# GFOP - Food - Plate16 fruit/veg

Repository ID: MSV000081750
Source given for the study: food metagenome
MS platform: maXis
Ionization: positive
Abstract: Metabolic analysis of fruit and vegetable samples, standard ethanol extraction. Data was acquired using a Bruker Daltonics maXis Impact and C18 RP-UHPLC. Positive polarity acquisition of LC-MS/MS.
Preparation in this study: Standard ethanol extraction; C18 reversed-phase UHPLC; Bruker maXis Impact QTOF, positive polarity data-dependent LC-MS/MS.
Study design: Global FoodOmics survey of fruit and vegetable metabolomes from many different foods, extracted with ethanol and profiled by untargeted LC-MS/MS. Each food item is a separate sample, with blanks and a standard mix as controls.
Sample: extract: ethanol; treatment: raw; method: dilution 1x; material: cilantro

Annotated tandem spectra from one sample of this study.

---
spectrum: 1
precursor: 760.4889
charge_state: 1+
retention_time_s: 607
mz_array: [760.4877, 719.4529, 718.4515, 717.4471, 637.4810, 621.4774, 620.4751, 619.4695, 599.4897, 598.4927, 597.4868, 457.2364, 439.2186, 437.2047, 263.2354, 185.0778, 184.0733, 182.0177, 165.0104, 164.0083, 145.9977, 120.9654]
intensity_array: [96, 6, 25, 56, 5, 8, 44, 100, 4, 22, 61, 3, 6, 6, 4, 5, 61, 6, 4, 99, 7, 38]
ann: ["C41H72NNaO8P+ precursor", null, null, "C39H67NaO8P+ loss of C2H5N", null, null, null, null, null, null, "C39H65O4+", null, null, "C21H35NaO6P+", null, null, null, "C2H10NNaO5P+", null, "C2H8NNaO4P+", "C2H6NNaO3P+", null]
Result: Composition C41H72NNaO8P+; not identified further.

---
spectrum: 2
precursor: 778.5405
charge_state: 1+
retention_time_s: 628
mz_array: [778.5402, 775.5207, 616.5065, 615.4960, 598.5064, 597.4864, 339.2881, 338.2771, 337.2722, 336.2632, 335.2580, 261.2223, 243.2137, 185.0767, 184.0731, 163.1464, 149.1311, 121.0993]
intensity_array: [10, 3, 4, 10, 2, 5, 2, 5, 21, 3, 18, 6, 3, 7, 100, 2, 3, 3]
ann: ["C44H77NO8P+ precursor", null, null, "C39H67O5+", null, null, null, null, "C21H37O3+", null, "C21H35O3+", null, null, null, "C5H15NO4P+", null, null, null]
Result: phosphatidylcholine; PC 36:6; C44H76NO8P; [M+H]+. Only the total of carbons and double bonds is known.

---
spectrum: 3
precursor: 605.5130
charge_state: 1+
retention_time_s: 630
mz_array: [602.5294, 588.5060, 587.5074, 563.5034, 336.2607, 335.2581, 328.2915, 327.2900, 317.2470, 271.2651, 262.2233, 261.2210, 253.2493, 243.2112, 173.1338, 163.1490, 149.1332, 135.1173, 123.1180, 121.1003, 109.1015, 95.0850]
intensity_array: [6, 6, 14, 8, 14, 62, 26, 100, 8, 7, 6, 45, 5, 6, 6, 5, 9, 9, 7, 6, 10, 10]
ann: [null, null, null, "C36H67O4+ loss of C2H2O", null, "C21H35O3+", null, "C20H39O3+", "C21H33O2+", null, null, "C18H29O+", null, "C18H27+", null, null, null, "C10H15+", null, "C9H13+", "C8H13+", "C7H11+"]
Result: Ion C38H69O5+, likely [M+H]+ of C38H68O5; structure open. Likely class: Glycerolipids.

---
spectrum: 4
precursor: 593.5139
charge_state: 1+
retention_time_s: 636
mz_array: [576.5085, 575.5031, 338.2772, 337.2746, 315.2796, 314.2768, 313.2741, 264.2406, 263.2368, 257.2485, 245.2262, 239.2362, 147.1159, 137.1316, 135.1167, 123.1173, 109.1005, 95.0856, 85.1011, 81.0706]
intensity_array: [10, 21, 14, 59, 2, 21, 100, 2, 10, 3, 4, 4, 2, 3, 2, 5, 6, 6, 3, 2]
ann: [null, "C37H67O4+ loss of H2O", null, null, null, null, "C19H37O3+", null, "C18H31O+", null, "C18H29+", null, null, null, null, "C9H15+", "C8H13+", "C7H11+", null, null]
Result: Ion C37H69O5+, likely [M+H]+ of C37H68O5; structure open.

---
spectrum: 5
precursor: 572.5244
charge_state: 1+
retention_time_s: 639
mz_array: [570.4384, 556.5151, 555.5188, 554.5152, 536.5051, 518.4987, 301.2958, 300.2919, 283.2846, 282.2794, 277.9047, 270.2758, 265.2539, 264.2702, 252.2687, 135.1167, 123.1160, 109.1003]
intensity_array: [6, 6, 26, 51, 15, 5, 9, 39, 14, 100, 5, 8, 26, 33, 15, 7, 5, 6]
ann: [null, null, null, "C34H68NO4+ loss of H2O", null, null, null, null, null, "C18H36NO+", null, null, null, null, "C17H34N+", "C10H15+", "C9H15+", "C8H13+"]
Result: Ion C34H70NO5+, likely [M+H]+ of C34H69NO5; structure open.

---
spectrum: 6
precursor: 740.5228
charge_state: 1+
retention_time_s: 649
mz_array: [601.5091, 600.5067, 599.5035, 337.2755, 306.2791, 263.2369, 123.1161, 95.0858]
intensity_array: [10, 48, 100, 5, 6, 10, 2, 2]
ann: [null, null, "C39H67O4+", null, "C20H36NO+", "C18H31O+", null, null]
Result: Fragments are those of a phosphatidylethanolamine. Mass fits PE 36:4, C41H74NO8P, as [M+H]+. Only the total of carbons and double bonds is known.

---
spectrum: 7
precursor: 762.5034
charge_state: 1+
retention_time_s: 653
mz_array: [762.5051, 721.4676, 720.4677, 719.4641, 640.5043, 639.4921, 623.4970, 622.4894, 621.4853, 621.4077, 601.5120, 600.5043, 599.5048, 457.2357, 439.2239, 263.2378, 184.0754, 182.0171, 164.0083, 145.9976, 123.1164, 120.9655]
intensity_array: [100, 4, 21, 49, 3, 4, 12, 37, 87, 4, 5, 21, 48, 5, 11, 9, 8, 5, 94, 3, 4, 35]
ann: ["C41H74NNaO8P+ precursor", null, null, null, null, null, null, null, null, null, null, null, "C39H67O4+", "C23H38O7P+", "C23H36O6P+", null, "C12H10NO+", null, "C2H8NNaO4P+", null, "C9H15+", null]
Result: Composition C41H74NNaO8P+; not identified further.

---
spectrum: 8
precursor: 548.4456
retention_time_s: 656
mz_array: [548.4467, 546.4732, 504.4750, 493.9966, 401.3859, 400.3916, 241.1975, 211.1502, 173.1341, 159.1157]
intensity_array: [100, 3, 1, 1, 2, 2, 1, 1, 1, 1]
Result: No annotation.

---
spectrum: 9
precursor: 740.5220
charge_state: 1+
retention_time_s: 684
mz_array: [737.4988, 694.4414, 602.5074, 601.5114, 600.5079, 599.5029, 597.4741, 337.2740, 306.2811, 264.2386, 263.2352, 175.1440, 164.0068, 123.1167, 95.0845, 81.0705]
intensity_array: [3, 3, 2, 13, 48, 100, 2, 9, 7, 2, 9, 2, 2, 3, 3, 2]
ann: [null, null, null, null, null, "C39H67O4+", null, "C21H37O3+", null, null, "C18H31O+", null, null, null, null, null]
Result: [M+H]+ of PE 36:4, C41H74NO8P (rule-based lipid annotation).

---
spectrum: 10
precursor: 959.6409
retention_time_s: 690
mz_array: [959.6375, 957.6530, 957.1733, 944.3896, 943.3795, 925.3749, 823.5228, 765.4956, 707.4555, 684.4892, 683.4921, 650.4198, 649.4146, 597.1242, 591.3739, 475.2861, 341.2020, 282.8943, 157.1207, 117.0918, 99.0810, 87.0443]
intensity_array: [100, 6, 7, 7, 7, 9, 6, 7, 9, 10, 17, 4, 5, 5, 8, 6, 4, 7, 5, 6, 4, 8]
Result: No annotation.

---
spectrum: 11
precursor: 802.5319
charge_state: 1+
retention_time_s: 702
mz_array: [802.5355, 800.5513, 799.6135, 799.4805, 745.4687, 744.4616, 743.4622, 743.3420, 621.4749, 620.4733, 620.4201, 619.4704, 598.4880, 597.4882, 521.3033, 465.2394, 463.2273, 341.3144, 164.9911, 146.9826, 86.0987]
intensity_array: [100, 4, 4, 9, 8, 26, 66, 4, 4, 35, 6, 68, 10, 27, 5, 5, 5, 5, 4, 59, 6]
ann: ["C44H78NNaO8P+ precursor", null, null, null, null, null, "C41H69NaO8P+ loss of C3H9N", null, null, "C35H68NNaO4P+", null, null, null, "C39H65O4+", "C29H46O6P+", "C25H38O6P+", null, null, "C2H7NaO5P+", null, null]
Result: [M+Na]+ of PC 36:5, C44H78NO8P.

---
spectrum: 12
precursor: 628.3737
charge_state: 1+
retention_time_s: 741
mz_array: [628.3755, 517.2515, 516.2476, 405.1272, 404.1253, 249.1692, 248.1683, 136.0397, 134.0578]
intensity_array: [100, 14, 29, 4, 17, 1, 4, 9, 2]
ann: ["C38H50N3O5+ precursor", null, "C30H34N3O5+", null, null, null, null, "C7H6NO2+", null]
Result: Putatively Bemotrizinol (C38H49N3O5, [M+H]+): c1(O)cc(OCC(CC)CCCC)ccc1-c1nc(-c2ccc(OC)cc2)nc(-c2ccc(OCC(CC)CCCC)cc2O)n1. Belongs to Benzenoids / Phenol ethers.

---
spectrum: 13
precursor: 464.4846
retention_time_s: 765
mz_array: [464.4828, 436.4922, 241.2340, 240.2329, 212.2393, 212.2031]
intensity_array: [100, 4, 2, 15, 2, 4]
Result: Unassigned.

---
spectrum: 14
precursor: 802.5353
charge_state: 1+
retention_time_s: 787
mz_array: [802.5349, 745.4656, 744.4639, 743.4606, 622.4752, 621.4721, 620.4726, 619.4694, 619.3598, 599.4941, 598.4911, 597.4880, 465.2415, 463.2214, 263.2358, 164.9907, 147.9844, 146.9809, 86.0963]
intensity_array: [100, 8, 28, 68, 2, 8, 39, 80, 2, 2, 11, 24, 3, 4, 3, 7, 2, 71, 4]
ann: ["C44H78NNaO8P+ precursor", null, null, "C41H69NaO8P+ loss of C3H9N", null, null, null, null, null, null, null, "C39H65O4+", null, null, null, null, null, "C2H5NaO4P+", "C5H12N+"]
Result: [M+Na]+ of PC 36:5, C44H78NO8P.
